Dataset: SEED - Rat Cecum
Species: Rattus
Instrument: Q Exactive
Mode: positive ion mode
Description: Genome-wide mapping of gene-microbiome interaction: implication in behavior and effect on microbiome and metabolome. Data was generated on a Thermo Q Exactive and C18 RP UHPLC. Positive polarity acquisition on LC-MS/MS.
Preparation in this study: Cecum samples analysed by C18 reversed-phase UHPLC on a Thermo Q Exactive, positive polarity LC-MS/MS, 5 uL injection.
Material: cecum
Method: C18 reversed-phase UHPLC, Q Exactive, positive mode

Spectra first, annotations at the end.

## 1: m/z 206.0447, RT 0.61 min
78.9484 65
107.0492 59 C7H7O+ (loss of C3HNO3)
108.0447 369 C6H6NO+ (loss of C4H2O3)
160.0396 77 C9H6NO2+ (loss of CH2O2)
178.0499 104 C9H8NO3+ (loss of CO)
206.0444 999 C10H8NO4+ precursor
## 2: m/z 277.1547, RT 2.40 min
86.0967 347 C5H12N+ (loss of C10H9NO3)
107.0495 351 C7H7O+ (loss of C8H14N2O2)
108.0279 50
136.0758 999 C8H10NO+ (loss of C7H11NO2)
137.0161 50
171.1131 115 C8H15N2O2+ (loss of C7H6O)
179.8980 52
210.8492 61
249.1587 60
277.1555 302 C15H21N2O3+ precursor
## 3: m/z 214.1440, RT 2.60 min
70.0654 86 C4H8N+ (loss of C7H12O3)
72.0812 70 C4H10N+ (loss of C7H10O3)
84.9597 93
86.0965 130 C5H12N+ (loss of C6H8O3)
124.1121 109 C8H14N+ (loss of C3H6O3)
149.9406 74
170.1180 79 C9H16NO2+ (loss of C2H4O)
176.9380 110
196.1333 890 C11H18NO2+ (loss of H2O)
214.1440 999 C11H20NO3+ precursor
## 4: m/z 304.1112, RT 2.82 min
62.0358 55
72.0448 62 C3H6NO+
120.9414 66
121.0648 90 C8H9O+ (loss of C7H9N3OS)
123.0791 104 C6H9N3+•
141.8329 63
156.0592 999 C6H10N3S+ (loss of C9H8O2)
186.8832 62
199.1681 66
304.1105 502 C15H18N3O2S+ precursor
## 5: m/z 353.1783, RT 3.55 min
81.0700 392 C6H9+
95.0857 118 C7H11+
105.0698 160 C8H9+
107.0855 284 C8H11+
121.1015 170 C9H13+
147.1166 322 C11H15+
161.1328 274 C12H17+ (loss of C7H12O4S)
175.1483 146 C13H19+ (loss of C6H10O4S)
255.2108 999 C19H27+ (loss of H2O4S)
353.1788 359 C19H29O4S+ precursor
## 6: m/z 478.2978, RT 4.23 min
95.0858 80 C7H11+
124.0427 999 C3H10NO2S+
145.1014 66 C11H13+
159.1170 111 C12H15+
163.9258 69
173.1316 66 C13H17+
319.2415 220 C24H31+ (loss of C3H13NO4S)
337.2529 250 C24H33O+ (loss of C3H11NO3S)
460.2890 66 C27H42NO3S+ (loss of H2O)
478.2985 122 C27H44NO4S+ precursor
## 7: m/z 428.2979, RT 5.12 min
75.0265 999 C3H7S+
92.0528 257 C3H10NS+
174.0946 136 C8H16NOS+
199.1480 70 C15H19+
209.1324 120 C16H17+
213.1637 88 C16H21+
227.1436 87 C16H19O+
319.2415 147 C24H31+ (loss of C3H11NOS)
337.2522 265 C24H33O+ (loss of C3H9NS)
428.2976 392 C27H42NOS+ precursor
## 8: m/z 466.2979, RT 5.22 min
75.0266 330 C3H7S+
121.1009 163 C9H13+
126.0220 999 C2H8NO3S+
135.1167 187 C10H15+
149.1325 92 C11H17+
163.1479 88 C12H19+
208.0634 94 C7H14NO4S+
323.2732 195 C24H35+ (loss of C2H9NO4S)
341.2847 264 C24H37O+ (loss of C2H7NO3S)
466.2982 556 C26H44NO4S+ precursor
## 9: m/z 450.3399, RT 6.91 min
75.0266 999 C3H7S+
92.0528 273 C3H10NS+
157.1452 74
215.9515 63
252.8825 73
383.2234 64
432.3296 249 C27H46NOS+ (loss of H2O)
## 10: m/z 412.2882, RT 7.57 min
56.0501 91 C3H6N+
104.0531 443 C4H10NS+
133.0323 305 C5H9O2S+
147.0951 55
150.0583 999 C5H12NO2S+
302.1496 74
364.2857 110 C22H38NO3+ (loss of CH4S)
## 11: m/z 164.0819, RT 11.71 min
72.0448 72 C3H6NO+ (loss of C5H4N2)
82.0290 290 C4H4NO+ (loss of C4H6N2)
100.0393 188
121.0762 76 C7H9N2+ (loss of HNCO)
122.0713 146 C6H8N3+ (loss of C2H2O)
123.0552 166 C6H7N2O+ (loss of C2H3N)
123.0916 72
124.0510 79 C5H6N3O+ (loss of C3H4)
136.0871 67 C7H10N3+ (loss of CO)
164.0818 999 C8H10N3O+ precursor

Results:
1 (206.0447): Likely formula C10H7NO4 ([M+H]+, ion C10H8NO4+).
Structure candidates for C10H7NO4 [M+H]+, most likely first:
xanthurenic acid, O=C(O)c1cc(O)c2cccc(O)c2n1 (0.23)
6-hydroxykynurenic acid, O=C(O)c1cc(=O)c2cc(O)ccc2[nH]1 (0.06)
(8-hydroxy-4-oxo-1H-quinolin-2-yl) formate, O=COc1cc(=O)c2cccc(O)c2[nH]1 (0.06)
other (0.65)
2 (277.1547): Putatively Cyclo(Tyr-Leu) (C15H20N2O3, [M+H]+): O=C1NC(CC(C)C)C(=O)NC1Cc1ccc(O)cc1 Regioisomers cannot be ruled out by MS2.
3 (214.1440): The ion is C11H20NO3+.
4 (304.1112): Likely formula C15H17N3O2S ([M+H]+, ion C15H18N3O2S+). Confidence 0.71.
5 (353.1783): The ion is C19H29O4S+.
Structure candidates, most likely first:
4-androsten-3beta,17beta-diol 17-sulfate, CC12CCC(O)C=C1CCC1C2CCC2(C)C(OS(=O)(=O)O)CCC12 as [M+H-H2O]+ (0.18)
CC12C=CCC1C1CC=C3CC(OS(=O)(=O)O)CCC3(C)C1CC2 as [M+H]+ (0.13)
epiandrosterone sulfate, CC12CCC3C(CCC4CC(OS(=O)(=O)O)CCC43C)C1CCC2=O as [M+H-H2O]+ (0.09)
CC12CCC3C(CC=C4CC(S(=O)(=O)O)CCC43C)C1CCC2=O as [M+H]+ (0.04)
other (0.56)
6 (478.2978): Ion formula probably C27H44NO4S+. Another ion of the same compound would help confirm this.
7 (428.2979): Ion formula probably C27H42NOS+.
8 (466.2979): The ion is C26H44NO4S+. Class: Steroids and steroid derivatives. Confidence 1.00.
9 (450.3399): Likely formula C27H47NO2S ([M+H]+, ion C27H48NO2S+). Confidence 0.95.
Structure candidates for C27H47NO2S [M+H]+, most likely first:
CSCCNC(=O)CCC(C)C1CCC2C3CCC4CC(O)CCC4(C)C3CCC12C (in silico) (0.21)
other (0.79)
10 (412.2882): Likely formula C23H41NO3S ([M+H]+, ion C23H42NO3S+). Class: Carboxylic acids and derivatives. Confidence 0.96.
11 (164.0819): The ion is C8H10N3O+.
